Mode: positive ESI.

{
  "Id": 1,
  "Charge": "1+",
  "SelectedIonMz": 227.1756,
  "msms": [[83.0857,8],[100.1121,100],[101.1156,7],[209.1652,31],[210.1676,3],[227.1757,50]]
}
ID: Composition C12H23N2O2+; not identified further. (p = 1.00). RT = 0.0 min.
Peak assignments: 83.0857: C6H11+; 100.1121: C6H14N+; 209.1652: C12H21N2O+ (loss of H2O); 227.1757: precursor

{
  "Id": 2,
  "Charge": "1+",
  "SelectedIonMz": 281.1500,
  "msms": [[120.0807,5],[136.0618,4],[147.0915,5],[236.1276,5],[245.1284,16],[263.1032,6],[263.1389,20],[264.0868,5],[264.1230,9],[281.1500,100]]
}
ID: Tentative composition C14H21N2O4+. (p = 0.58). RT = 0.7 min.
Peak assignments: 120.0807: C8H10N+; 147.0915: C9H11N2+; 236.1276: C13H18NO3+ (loss of CH3NO); 245.1284: C14H17N2O2+ (loss of 2 H2O); 263.1389: C14H19N2O3+ (loss of H2O); 264.1230: C14H18NO4+ (loss of NH3); 281.1500: precursor

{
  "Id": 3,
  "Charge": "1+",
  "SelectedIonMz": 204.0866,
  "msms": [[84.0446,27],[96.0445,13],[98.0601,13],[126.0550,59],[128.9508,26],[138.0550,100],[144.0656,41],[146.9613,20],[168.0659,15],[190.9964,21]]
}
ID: Composition C8H14NO5+; not identified further. (p = 1.00). RT = 0.8 min.
Peak assignments: 84.0446: C4H6NO+; 96.0445: C5H6NO+; 98.0601: C5H8NO+; 126.0550: C6H8NO2+ (loss of C2H6O3); 138.0550: C7H8NO2+ (loss of CH6O3); 144.0656: C6H10NO3+ (loss of C2H4O2); 168.0659: C8H10NO3+ (loss of 2 H2O)

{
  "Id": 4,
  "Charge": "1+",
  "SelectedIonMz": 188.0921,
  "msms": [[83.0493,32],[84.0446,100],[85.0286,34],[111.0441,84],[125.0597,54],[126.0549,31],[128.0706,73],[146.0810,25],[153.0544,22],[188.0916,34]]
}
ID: Composition C8H14NO4+; not identified further. Class: Organooxygen compounds. (p = 1.00). RT = 0.9 min.
Peak assignments: 83.0493: C5H7O+; 84.0446: C4H6NO+; 85.0286: C4H5O2+; 111.0441: C6H7O2+ (loss of C2H7NO2); 125.0597: C7H9O2+ (loss of CH5NO2); 126.0549: C6H8NO2+ (loss of C2H6O2); 128.0706: C6H10NO2+ (loss of C2H4O2); 146.0810: C6H12NO3+ (loss of C2H2O); 153.0544: C8H9O3+ (loss of H2O + NH3); 188.0916: precursor

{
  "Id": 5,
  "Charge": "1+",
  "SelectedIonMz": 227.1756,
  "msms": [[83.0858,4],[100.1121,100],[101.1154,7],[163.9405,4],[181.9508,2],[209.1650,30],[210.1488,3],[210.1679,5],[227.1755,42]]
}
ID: Composition C12H23N2O2+; not identified further. (p = 1.00). RT = 1.0 min.
Peak assignments: 100.1121: C6H14N+; 209.1650: C12H21N2O+ (loss of H2O); 227.1755: precursor

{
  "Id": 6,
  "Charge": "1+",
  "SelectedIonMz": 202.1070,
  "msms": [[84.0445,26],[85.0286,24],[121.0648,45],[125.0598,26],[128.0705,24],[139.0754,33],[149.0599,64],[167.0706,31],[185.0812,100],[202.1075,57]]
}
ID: Composition C9H16NO4+; not identified further. (p = 0.97). RT = 1.2 min.
Peak assignments: 84.0445: C4H6NO+; 85.0286: C4H5O2+; 121.0648: C8H9O+ (loss of CH7NO3); 125.0598: C7H9O2+ (loss of C2H7NO2); 128.0705: C6H10NO2+ (loss of C3H6O2); 139.0754: C8H11O2+ (loss of CH5NO2); 149.0599: C9H9O2+ (loss of 2 H2O + NH3); 167.0706: C9H11O3+ (loss of H2O + NH3); 185.0812: C9H13O4+ (loss of NH3); 202.1075: precursor

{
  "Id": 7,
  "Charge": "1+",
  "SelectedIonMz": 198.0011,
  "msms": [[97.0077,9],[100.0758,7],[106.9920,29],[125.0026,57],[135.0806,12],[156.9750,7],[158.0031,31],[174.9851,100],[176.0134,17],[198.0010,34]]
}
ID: Not annotated. RT = 1.4 min

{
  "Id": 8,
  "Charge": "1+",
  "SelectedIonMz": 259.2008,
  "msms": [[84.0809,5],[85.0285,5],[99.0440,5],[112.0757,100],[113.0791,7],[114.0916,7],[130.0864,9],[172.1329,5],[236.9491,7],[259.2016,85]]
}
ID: Composition C13H27N2O3+; not identified further. (p = 0.98). RT = 1.4 min.
Peak assignments: 84.0809: C5H10N+; 85.0285: C4H5O2+; 99.0440: C5H7O2+; 112.0757: C6H10NO+; 114.0916: C6H12NO+; 130.0864: C6H12NO2+; 172.1329: C9H18NO2+ (loss of C4H9NO); 259.2016: precursor

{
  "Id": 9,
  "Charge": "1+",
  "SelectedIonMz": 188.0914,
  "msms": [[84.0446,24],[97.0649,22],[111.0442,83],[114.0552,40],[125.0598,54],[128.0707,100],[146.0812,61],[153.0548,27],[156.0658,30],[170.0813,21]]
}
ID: Composition C8H14NO4+; not identified further. Class: Organooxygen compounds. (p = 1.00). RT = 1.5 min.
Peak assignments: 84.0446: C4H6NO+; 97.0649: C6H9O+ (loss of C2H5NO3); 111.0442: C6H7O2+ (loss of C2H7NO2); 114.0552: C5H8NO2+ (loss of C3H6O2); 125.0598: C7H9O2+ (loss of CH5NO2); 128.0707: C6H10NO2+ (loss of C2H4O2); 146.0812: C6H12NO3+ (loss of C2H2O); 153.0548: C8H9O3+ (loss of H2O + NH3); 156.0658: C7H10NO3+ (loss of CH4O); 170.0813: C8H12NO3+ (loss of H2O)

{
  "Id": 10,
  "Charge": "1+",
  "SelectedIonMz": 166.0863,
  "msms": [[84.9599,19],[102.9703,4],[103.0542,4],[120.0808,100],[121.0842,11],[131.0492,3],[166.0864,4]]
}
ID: Composition C9H12NO2+; not identified further. (p = 1.00). RT = 1.5 min.
Peak assignments: 103.0542: C8H7+ (loss of CH5NO2); 120.0808: C8H10N+ (loss of CH2O2); 166.0864: precursor

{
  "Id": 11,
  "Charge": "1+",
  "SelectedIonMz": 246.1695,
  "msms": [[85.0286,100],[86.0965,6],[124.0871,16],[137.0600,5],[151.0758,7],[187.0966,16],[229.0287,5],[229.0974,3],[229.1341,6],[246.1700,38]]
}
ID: Composition C12H24NO4+; not identified further. (p = 0.99). RT = 1.6 min.
Peak assignments: 85.0286: C4H5O2+; 86.0965: C5H12N+; 151.0758: C9H11O2+ (loss of C3H13NO2); 187.0966: C9H15O4+ (loss of C3H9N); 246.1700: precursor

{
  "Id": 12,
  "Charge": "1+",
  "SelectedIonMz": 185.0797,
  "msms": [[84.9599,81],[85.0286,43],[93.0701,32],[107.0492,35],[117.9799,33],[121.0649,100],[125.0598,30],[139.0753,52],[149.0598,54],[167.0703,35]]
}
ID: Composition C9H13O4+; not identified further. (p = 1.00). RT = 1.6 min.
Peak assignments: 85.0286: C4H5O2+; 93.0701: C7H9+ (loss of C2H4O4); 107.0492: C7H7O+ (loss of C2H6O3); 121.0649: C8H9O+ (loss of CH2O2 + H2O); 125.0598: C7H9O2+ (loss of C2H4O2); 139.0753: C8H11O2+ (loss of CH2O2); 149.0598: C9H9O2+ (loss of 2 H2O); 167.0703: C9H11O3+ (loss of H2O)

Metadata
Source given for the study: environmental samples
Acquired on: Q Exactive
Preparation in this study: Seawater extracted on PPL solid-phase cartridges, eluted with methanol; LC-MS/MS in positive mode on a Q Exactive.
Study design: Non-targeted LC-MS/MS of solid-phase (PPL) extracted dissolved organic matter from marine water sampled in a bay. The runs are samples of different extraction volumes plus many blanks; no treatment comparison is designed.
Sample: extract: PPL solid-phase extraction; material: seawater dissolved organic matter; method: positive mode
Study: Marine DOM Hawaii K-Bay Survey
